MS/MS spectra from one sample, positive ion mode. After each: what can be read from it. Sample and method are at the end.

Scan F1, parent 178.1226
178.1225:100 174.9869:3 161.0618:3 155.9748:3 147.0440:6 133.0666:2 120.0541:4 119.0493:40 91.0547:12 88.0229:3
Fragments: 119.0493 C8H7O+, 91.0547 C7H7+. Composition C11H16NO+; not identified further. Eluted at 2.8 min.

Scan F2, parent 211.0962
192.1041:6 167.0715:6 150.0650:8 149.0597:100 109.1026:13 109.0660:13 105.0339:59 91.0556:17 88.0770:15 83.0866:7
Fragments: 149.0597 C9H9O2+, 109.0660 C7H9O+, 105.0339 C7H5O+, 83.0866 C6H11+. Ion C11H15O4+, likely [M+H]+ of C11H14O4; structure open. Class: Benzene and substituted derivatives. Eluted at 3.0 min.
Possible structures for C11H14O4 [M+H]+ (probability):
  2-(2-Hydroxyethoxy)ethyl benzoate, O=C(OCCOCCO)c1ccccc1 38%
  2-(methoxymethoxy)ethyl benzoate, COCOCCOC(=O)c1ccccc1 21%
  something else 41%

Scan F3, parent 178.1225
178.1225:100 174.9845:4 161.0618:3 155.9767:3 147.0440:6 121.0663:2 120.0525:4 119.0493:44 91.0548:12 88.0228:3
Main product ions: 119.0493 C8H7O+, 91.0548 C7H7+. Composition C11H16NO+; not identified further. Eluted at 2.6 min.

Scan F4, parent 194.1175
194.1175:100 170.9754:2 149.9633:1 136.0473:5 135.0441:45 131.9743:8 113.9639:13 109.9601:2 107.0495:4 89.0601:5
Fragment formulas: 135.0441 C8H7O2+, 107.0495 C7H7O+. Composition C11H16NO2+; not identified further. Eluted at 2.8 min.

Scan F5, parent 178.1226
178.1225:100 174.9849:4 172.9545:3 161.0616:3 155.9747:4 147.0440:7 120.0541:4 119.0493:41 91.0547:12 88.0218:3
Fragment formulas: 119.0493 C8H7O+, 91.0547 C7H7+. Composition C11H16NO+; not identified further. Eluted at 2.7 min.

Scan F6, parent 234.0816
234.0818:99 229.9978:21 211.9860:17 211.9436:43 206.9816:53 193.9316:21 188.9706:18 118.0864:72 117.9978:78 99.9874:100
No confident match or formula. Eluted at 3.0 min.

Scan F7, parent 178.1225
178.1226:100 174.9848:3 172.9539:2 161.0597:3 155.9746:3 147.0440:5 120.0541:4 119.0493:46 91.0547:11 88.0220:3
Peaks explained: 119.0493 C8H7O+, 91.0547 C7H7+. Composition C11H16NO+; not identified further. Eluted at 2.9 min.

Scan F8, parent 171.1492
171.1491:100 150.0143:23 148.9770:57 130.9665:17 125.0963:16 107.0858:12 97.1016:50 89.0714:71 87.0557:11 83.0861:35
Fragment formulas: 97.1016 C7H13+, 89.0714 C3H9N2O+. Ion C9H19N2O+, likely [M+H]+ of C9H18N2O; structure open. Eluted at 2.8 min.
Possible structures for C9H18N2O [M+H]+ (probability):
  1-Cyclohexyl-3-ethylurea, CCNC(=O)NC1CCCCC1 13%
  something else 87%

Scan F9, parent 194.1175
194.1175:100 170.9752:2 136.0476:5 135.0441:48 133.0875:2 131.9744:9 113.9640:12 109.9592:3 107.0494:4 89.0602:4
Main product ions: 135.0441 C8H7O2+, 107.0494 C7H7O+. Composition C11H16NO2+; not identified further. Eluted at 2.7 min.

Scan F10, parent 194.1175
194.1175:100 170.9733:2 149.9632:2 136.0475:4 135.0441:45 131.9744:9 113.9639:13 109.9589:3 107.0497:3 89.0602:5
Main product ions: 135.0441 C8H7O2+, 107.0497 C7H7O+. Composition C11H16NO2+; not identified further. Eluted at 2.6 min.

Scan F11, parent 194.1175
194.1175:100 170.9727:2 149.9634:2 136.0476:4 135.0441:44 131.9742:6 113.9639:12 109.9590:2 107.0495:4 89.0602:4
Fragment formulas: 135.0441 C8H7O2+, 107.0495 C7H7O+. Composition C11H16NO2+; not identified further. Eluted at 2.7 min.

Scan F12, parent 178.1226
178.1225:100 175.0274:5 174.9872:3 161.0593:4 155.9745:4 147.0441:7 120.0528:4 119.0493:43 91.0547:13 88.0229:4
Main product ions: 119.0493 C8H7O+, 91.0547 C7H7+. Composition C11H16NO+; not identified further. Eluted at 2.9 min.

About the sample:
Listed for the study as a whole: Homo sapiens, environmental samples
MS platform: Orbitrap (Q-Exactive)
Study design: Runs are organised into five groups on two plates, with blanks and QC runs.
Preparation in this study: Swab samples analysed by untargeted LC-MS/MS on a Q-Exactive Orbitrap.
Run details: material: swab
